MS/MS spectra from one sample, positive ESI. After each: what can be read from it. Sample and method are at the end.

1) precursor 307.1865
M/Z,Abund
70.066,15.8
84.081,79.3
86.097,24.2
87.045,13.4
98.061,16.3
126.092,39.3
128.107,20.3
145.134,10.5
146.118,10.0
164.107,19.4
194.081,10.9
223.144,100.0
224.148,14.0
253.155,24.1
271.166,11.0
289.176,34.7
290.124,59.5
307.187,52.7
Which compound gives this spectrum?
C13H27N2O6+; most likely C13H26N2O6 as [M+H]+. No structure assigned. Class: Organooxygen compounds. Retention 1.0 min.
Peaks:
  70.066 C4H8N+
  84.081 C5H10N+
  86.097 C5H12N+
  87.045 C4H7O2+
  98.061 C5H8NO+
  126.092 C7H12NO+ (loss of C6H15NO5)
  128.107 C7H14NO+ (loss of C6H13NO5)
  145.134 C7H17N2O+ (loss of C6H10O5)
  146.118 C7H16NO2+ (loss of C6H11NO4)
  164.107 C10H14NO+ (loss of C3H13NO5)
  194.081 C10H12NO3+ (loss of C3H15NO3)
  223.144 C12H19N2O2+ (loss of CH8O4)
  253.155 C13H21N2O3+ (loss of 3 H2O)
  271.166 C13H23N2O4+ (loss of 2 H2O)
  289.176 C13H25N2O5+ (loss of H2O)
  307.187 C13H27N2O6+ (precursor)
Possible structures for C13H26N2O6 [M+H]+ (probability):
  0.18 CC(=O)NCCCCCNCC(=O)C(O)C(O)C(O)CO (in silico)
  0.03 CC(=O)NCCCCCNCC1(O)OC(CO)C(O)C1O (in silico)
  0.79 not listed

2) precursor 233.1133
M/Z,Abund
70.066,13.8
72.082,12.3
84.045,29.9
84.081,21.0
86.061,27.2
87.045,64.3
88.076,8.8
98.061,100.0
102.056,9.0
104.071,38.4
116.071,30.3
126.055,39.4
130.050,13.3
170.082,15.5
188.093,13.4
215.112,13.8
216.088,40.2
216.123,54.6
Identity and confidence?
C9H17N2O5+; most likely C9H16N2O5 as [M+H]+. No structure assigned. Class: Carboxylic acids and derivatives. Retention 1.0 min.
Peaks:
  70.066 C4H8N+ (loss of C5H9NO5)
  72.082 C4H10N+ (loss of C5H7NO5)
  84.045 C4H6NO+ (loss of C5H11NO4)
  84.081 C5H10N+ (loss of C4H7NO5)
  86.061 C4H8NO+ (loss of C5H9NO4)
  87.045 C4H7O2+ (loss of C5H10N2O3)
  88.076 C4H10NO+ (loss of C5H7NO4)
  98.061 C5H8NO+ (loss of C4H9NO4)
  102.056 C4H8NO2+ (loss of C5H9NO3)
  104.071 C4H10NO2+ (loss of C5H7NO3)
  116.071 C5H10NO2+ (loss of C4H7NO3)
  126.055 C6H8NO2+ (loss of C3H9NO3)
  130.050 C5H8NO3+ (loss of C4H9NO2)
  170.082 C8H12NO3+ (loss of CH5NO2)
  188.093 C8H14NO4+ (loss of CH3NO)
  216.088 C9H14NO5+ (loss of NH3)
Possible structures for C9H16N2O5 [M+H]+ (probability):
  0.10 gamma-Glutamyl-GABA, NC(CCC(=O)NCCCC(=O)O)C(=O)O
  0.03 2-(4-aminobutanoylamino)pentanedioic acid, NCCCC(=O)NC(CCC(=O)O)C(=O)O
  0.87 not listed

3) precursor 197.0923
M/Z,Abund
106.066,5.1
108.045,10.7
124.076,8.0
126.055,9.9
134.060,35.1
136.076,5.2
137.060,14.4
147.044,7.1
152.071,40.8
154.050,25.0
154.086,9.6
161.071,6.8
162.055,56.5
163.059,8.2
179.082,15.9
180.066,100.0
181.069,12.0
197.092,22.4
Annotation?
Composition C9H13N2O3+; not identified further. Retention 1.0 min.
Peaks:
  106.066 C7H8N+ (loss of C2H5NO3)
  108.045 C6H6NO+ (loss of C3H7NO2)
  124.076 C7H10NO+ (loss of C2H3NO2)
  126.055 C6H8NO2+ (loss of C3H5NO)
  134.060 C8H8NO+ (loss of CH5NO2)
  136.076 C8H10NO+ (loss of CH3NO2)
  137.060 C8H9O2+ (loss of CH4N2O)
  152.071 C8H10NO2+ (loss of CH3NO)
  154.050 C7H8NO3+ (loss of C2H5N)
  154.086 C8H12NO2+ (loss of HNCO)
  161.071 C9H9N2O+ (loss of 2 H2O)
  162.055 C9H8NO2+ (loss of H2O + NH3)
  179.082 C9H11N2O2+ (loss of H2O)
  180.066 C9H10NO3+ (loss of NH3)
  197.092 C9H13N2O3+ (precursor)

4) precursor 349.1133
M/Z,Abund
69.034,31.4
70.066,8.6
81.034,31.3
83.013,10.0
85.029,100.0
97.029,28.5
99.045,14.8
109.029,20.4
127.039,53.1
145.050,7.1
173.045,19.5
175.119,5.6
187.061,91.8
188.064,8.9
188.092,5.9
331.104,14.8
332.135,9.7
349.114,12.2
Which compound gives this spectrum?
Composition C14H21O10+; not identified further. Retention 1.0 min.
Peaks:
  69.034 C4H5O+
  81.034 C5H5O+
  83.013 C4H3O2+
  85.029 C4H5O2+
  97.029 C5H5O2+
  99.045 C5H7O2+
  109.029 C6H5O2+
  127.039 C6H7O3+
  145.050 C6H9O4+
  173.045 C7H9O5+ (loss of C7H12O5)
  187.061 C8H11O5+ (loss of C6H10O5)
  331.104 C14H19O9+ (loss of H2O)
  349.114 C14H21O10+ (precursor)

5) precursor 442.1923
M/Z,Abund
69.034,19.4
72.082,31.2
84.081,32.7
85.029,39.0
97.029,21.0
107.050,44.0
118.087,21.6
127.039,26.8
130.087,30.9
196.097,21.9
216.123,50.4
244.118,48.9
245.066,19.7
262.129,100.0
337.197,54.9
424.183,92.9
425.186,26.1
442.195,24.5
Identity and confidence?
C17H32NO12+; most likely C17H31NO12 as [M+H]+. No structure assigned. Retention 1.0 min.
Peaks:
  69.034 C4H5O+
  72.082 C4H10N+
  84.081 C5H10N+
  85.029 C4H5O2+
  97.029 C5H5O2+
  107.050 C7H7O+
  118.087 C5H12NO2+
  127.039 C6H7O3+
  130.087 C6H12NO2+
  196.097 C10H14NO3+
  216.123 C10H18NO4+
  244.118 C11H18NO5+ (loss of C6H14O7)
  262.129 C11H20NO6+ (loss of C6H12O6)
  424.183 C17H30NO11+ (loss of H2O)
  442.195 C17H32NO12+ (precursor)

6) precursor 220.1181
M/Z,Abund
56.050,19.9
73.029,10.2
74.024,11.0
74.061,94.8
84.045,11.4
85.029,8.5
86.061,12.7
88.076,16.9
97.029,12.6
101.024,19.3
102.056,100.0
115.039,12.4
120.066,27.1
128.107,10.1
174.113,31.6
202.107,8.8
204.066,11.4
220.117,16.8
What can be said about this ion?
C9H18NO5+; most likely C9H17NO5 as [M+H]+. No structure assigned. Class: Carboxylic acids and derivatives. Retention 1.0 min.
Peaks:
  56.050 C3H6N+ (loss of C6H12O5)
  73.029 C3H5O2+ (loss of C6H13NO3)
  74.024 C2H4NO2+ (loss of C7H14O3)
  74.061 C3H8NO+ (loss of C6H10O4)
  84.045 C4H6NO+ (loss of C5H12O4)
  85.029 C4H5O2+ (loss of C5H13NO3)
  86.061 C4H8NO+ (loss of C5H10O4)
  88.076 C4H10NO+ (loss of C5H8O4)
  97.029 C5H5O2+ (loss of C4H13NO3)
  101.024 C4H5O3+ (loss of C5H13NO2)
  102.056 C4H8NO2+ (loss of C5H10O3)
  115.039 C5H7O3+ (loss of C4H11NO2)
  120.066 C4H10NO3+ (loss of C5H8O2)
  128.107 C7H14NO+ (loss of C2H4O4)
  174.113 C8H16NO3+ (loss of CH2O2)
  220.117 C9H18NO5+ (precursor)
Possible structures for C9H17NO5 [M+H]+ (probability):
  0.13 CC(C)C(O)C(=O)NC(C(=O)O)C(C)O (in silico)
  0.03 CCCC(O)C(=O)NC(C(=O)O)C(C)O (in silico)
  0.84 not listed

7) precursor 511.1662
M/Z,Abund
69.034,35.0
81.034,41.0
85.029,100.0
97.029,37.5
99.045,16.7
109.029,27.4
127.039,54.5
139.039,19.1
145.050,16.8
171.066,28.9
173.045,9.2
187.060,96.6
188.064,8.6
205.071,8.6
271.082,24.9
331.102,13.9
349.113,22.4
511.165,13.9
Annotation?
Composition C20H31O15+; not identified further. Retention 1.0 min.
Peaks:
  69.034 C4H5O+
  81.034 C5H5O+
  85.029 C4H5O2+
  97.029 C5H5O2+
  99.045 C5H7O2+
  109.029 C6H5O2+
  127.039 C6H7O3+
  139.039 C7H7O3+
  145.050 C6H9O4+
  171.066 C8H11O4+
  173.045 C7H9O5+
  187.060 C8H11O5+
  205.071 C8H13O6+
  271.082 C12H15O7+
  349.113 C14H21O10+ (loss of C6H10O5)
  511.165 C20H31O15+ (precursor)

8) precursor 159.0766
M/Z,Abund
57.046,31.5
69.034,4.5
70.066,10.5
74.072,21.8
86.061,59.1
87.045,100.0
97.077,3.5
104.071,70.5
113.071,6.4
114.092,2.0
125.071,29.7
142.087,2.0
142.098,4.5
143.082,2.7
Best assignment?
Composition C6H11N2O3+; not identified further. Class: Carboxylic acids and derivatives. Retention 1.0 min.
Peaks:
  57.046 C2H5N2+ (loss of C4H6O3)
  69.034 C4H5O+ (loss of C2H6N2O2)
  70.066 C4H8N+ (loss of C2H3NO3)
  86.061 C4H8NO+ (loss of C2H3NO2)
  87.045 C4H7O2+ (loss of C2H4N2O)
  104.071 C4H10NO2+ (loss of C2HNO)
  113.071 C5H9N2O+ (loss of CH2O2)

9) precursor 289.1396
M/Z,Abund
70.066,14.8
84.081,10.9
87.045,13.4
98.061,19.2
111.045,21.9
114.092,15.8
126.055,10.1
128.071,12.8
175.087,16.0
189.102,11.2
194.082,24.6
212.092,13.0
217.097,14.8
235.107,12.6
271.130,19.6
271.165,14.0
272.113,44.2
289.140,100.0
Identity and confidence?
Composition C12H21N2O6+; not identified further. Retention 1.0 min.
Peaks:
  70.066 C4H8N+
  84.081 C5H10N+
  87.045 C4H7O2+
  98.061 C5H8NO+ (loss of C7H13NO5)
  111.045 C6H7O2+ (loss of C6H14N2O4)
  114.092 C6H12NO+ (loss of C6H9NO5)
  126.055 C6H8NO2+ (loss of C6H13NO4)
  128.071 C6H10NO2+ (loss of C6H11NO4)
  175.087 C10H11N2O+ (loss of C2H10O5)
  189.102 C11H13N2O+ (loss of CH8O5)
  194.082 C10H12NO3+ (loss of C2H9NO3)
  217.097 C12H13N2O2+ (loss of H8O4)
  271.130 C12H19N2O5+ (loss of H2O)
  272.113 C12H18NO6+ (loss of NH3)
  289.140 C12H21N2O6+ (precursor)

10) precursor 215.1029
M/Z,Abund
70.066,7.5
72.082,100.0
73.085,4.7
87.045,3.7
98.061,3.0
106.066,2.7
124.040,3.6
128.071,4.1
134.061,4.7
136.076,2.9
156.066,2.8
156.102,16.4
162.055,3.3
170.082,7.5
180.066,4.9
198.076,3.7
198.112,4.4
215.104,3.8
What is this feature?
Composition C9H15N2O4+; not identified further. Retention 1.0 min.
Peaks:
  70.066 C4H8N+ (loss of C5H7NO4)
  72.082 C4H10N+ (loss of C5H5NO4)
  128.071 C6H10NO2+ (loss of C3H5NO2)
  134.061 C8H8NO+ (loss of CH7NO3)
  156.102 C8H14NO2+ (loss of CHNO2)
  170.082 C8H12NO3+ (loss of CH3NO)
  180.066 C9H10NO3+ (loss of H2O + NH3)
  215.104 C9H15N2O4+ (precursor)

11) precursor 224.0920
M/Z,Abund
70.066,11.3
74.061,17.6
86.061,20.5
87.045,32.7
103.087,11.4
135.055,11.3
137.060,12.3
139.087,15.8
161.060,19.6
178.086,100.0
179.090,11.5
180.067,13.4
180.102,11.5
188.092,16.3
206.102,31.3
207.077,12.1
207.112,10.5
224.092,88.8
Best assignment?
Composition C11H14NO4+; not identified further. Retention 1.0 min.
Peaks:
  70.066 C4H8N+ (loss of C7H6O4)
  74.061 C3H8NO+ (loss of C8H6O3)
  86.061 C4H8NO+ (loss of C7H6O3)
  87.045 C4H7O2+ (loss of C7H7NO2)
  137.060 C8H9O2+ (loss of C3H5NO2)
  161.060 C10H9O2+ (loss of CH5NO2)
  178.086 C10H12NO2+ (loss of CH2O2)
  180.067 C9H10NO3+ (loss of C2H4O)
  180.102 C10H14NO2+ (loss of CO2)
  224.092 C11H14NO4+ (precursor)
Possible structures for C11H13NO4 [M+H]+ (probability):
  0.14 CC1(C(=O)O)NCCc2cc(O)c(O)cc21
  0.86 not listed

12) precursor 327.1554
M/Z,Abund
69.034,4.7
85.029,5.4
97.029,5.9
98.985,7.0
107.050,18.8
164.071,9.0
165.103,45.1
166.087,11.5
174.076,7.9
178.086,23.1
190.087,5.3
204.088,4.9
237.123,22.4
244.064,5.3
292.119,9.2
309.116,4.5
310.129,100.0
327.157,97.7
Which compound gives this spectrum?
Composition C15H23N2O6+; not identified further. Retention 1.0 min.
Peaks:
  69.034 C4H5O+
  85.029 C4H5O2+
  97.029 C5H5O2+
  107.050 C7H7O+
  164.071 C9H10NO2+ (loss of C6H13NO4)
  165.103 C9H13N2O+ (loss of C6H10O5)
  166.087 C9H12NO2+ (loss of C6H11NO4)
  174.076 C7H12NO4+ (loss of C8H11NO2)
  178.086 C10H12NO2+ (loss of C5H11NO4)
  190.087 C11H12NO2+ (loss of C4H11NO4)
  204.088 C8H14NO5+ (loss of C7H9NO)
  292.119 C15H18NO5+ (loss of H2O + NH3)
  310.129 C15H20NO6+ (loss of NH3)
  327.157 C15H23N2O6+ (precursor)

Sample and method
Species: Cyrtopodium glutiniferum
Mass spectrometer: Q Exactive Plus
Preparation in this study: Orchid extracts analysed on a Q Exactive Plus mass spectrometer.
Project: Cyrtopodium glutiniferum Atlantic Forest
